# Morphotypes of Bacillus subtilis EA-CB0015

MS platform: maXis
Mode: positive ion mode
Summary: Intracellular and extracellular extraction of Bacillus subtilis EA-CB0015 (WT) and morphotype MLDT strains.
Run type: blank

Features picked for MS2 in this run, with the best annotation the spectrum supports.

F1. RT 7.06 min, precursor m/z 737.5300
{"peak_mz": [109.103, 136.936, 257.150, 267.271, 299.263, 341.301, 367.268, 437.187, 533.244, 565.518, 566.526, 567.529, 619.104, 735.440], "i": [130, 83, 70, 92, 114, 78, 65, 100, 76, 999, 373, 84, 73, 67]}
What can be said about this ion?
Ion C39H78O10P+, likely [M+H]+ of C39H77O10P; structure open. Estimated probability 1.00.
Assigned peaks: 565.518 C36H69O4+ (C3H9O6P lost); 367.268 C18H39O7+; 267.271 C18H35O+; 257.150 C10H26O5P+

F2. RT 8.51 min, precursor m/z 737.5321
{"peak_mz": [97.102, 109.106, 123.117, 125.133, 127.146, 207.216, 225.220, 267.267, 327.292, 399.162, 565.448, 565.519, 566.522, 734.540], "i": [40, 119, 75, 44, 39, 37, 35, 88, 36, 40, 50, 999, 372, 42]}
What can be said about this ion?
Ion C39H78O10P+, likely [M+H]+ of C39H77O10P; structure open. Estimated probability 0.91.
Assigned peaks: 565.519 C36H69O4+ (C3H9O6P lost); 267.267 C18H35O+; 125.133 C9H17+; 123.117 C9H15+

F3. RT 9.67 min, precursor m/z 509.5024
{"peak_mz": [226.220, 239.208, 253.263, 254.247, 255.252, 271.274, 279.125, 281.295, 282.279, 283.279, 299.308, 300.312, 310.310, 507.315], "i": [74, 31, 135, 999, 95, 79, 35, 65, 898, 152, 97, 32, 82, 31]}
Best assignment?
Ion C32H65N2O2+, likely [M+H]+ of C32H64N2O2; structure open. Class: Fatty Acyls. Estimated probability 0.93.
Chance of each structure for C32H64N2O2 [M+H]+: N-[2-(tetradecanoylamino)ethyl]hexadecanamide, CCCCCCCCCCCCCCCC(=O)NCCNC(=O)CCCCCCCCCCCCC: 50%; other: 50%
Assigned peaks: 310.310 C20H40NO+ (C12H25NO lost); 299.308 C18H39N2O+; 282.279 C18H36NO+; 281.295 C18H37N2+; 271.274 C16H35N2O+; 254.247 C16H32NO+; 253.263 C16H33N2+

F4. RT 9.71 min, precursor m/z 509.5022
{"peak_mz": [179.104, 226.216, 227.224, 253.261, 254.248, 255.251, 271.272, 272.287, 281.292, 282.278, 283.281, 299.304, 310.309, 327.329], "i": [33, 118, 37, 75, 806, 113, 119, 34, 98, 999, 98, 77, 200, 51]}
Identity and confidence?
Ion C32H65N2O2+, likely [M+H]+ of C32H64N2O2; structure open. Estimated probability 0.93.
Chance of each structure for C32H64N2O2 [M+H]+: N-[2-(tetradecanoylamino)ethyl]hexadecanamide, CCCCCCCCCCCCCCCC(=O)NCCNC(=O)CCCCCCCCCCCCC: 50%; other: 50%
Assigned peaks: 327.329 C21H43O2+ (C11H22N2 lost); 310.309 C20H40NO+ (C12H25NO lost); 299.304 C18H39N2O+; 282.278 C18H36NO+; 254.248 C16H32NO+; 226.216 C14H28NO+

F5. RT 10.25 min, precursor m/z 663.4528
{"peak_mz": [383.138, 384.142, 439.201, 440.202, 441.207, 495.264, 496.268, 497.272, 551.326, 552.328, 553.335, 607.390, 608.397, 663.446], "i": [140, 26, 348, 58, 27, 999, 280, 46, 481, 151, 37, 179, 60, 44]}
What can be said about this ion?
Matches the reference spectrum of Tris(2,4-di-tert-butylphenyl)phosphate. Formula C42H63O4P, ion [M+H]+, structure C(C)(C)(C)c1ccc(OP(=O)(Oc2ccc(C(C)(C)C)cc2C(C)(C)C)Oc2ccc(C(C)(C)C)cc2C(C)(C)C)c(C(C)(C)C)c1. A positional isomer or stereoisomer could give the same spectrum.
Assigned peaks: 607.390 C38H56O4P+ (C4H8 lost); 551.326 C34H48O4P+ (C8H16 lost); 495.264 C30H40O4P+ (C12H24 lost); 439.201 C26H32O4P+

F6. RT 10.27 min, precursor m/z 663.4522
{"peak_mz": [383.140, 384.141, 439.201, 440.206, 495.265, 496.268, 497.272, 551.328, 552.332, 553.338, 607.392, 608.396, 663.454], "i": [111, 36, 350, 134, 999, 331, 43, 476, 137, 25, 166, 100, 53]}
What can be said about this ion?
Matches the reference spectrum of Tris(2,4-di-tert-butylphenyl)phosphate. Formula C42H63O4P, ion [M+H]+, structure CC(C)(C)c1ccc(OP(=O)(Oc2ccc(C(C)(C)C)cc2C(C)(C)C)Oc2ccc(C(C)(C)C)cc2C(C)(C)C)c(C(C)(C)C)c1.
Assigned peaks: 663.454 precursor; 607.392 C38H56O4P+ (C4H8 lost); 551.328 C34H48O4P+ (C8H16 lost); 495.265 C30H40O4P+ (C12H24 lost); 439.201 C26H32O4P+; 383.140 C22H24O4P+

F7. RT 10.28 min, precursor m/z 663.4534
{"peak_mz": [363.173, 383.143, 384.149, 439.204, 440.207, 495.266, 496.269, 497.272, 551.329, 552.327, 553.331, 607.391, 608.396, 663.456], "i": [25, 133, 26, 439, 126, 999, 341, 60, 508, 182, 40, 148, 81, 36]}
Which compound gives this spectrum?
[M+H]+ of Tris(2,4-di-tert-butylphenyl)phosphate (C42H63O4P); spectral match. CC(C)(C)c1ccc(OP(=O)(Oc2ccc(C(C)(C)C)cc2C(C)(C)C)Oc2ccc(C(C)(C)C)cc2C(C)(C)C)c(C(C)(C)C)c1 Isomers are not excluded.
Assigned peaks: 663.456 precursor; 607.391 C38H56O4P+ (C4H8 lost); 551.329 C34H48O4P+ (C8H16 lost); 495.266 C30H40O4P+ (C12H24 lost); 439.204 C26H32O4P+; 383.143 C22H24O4P+
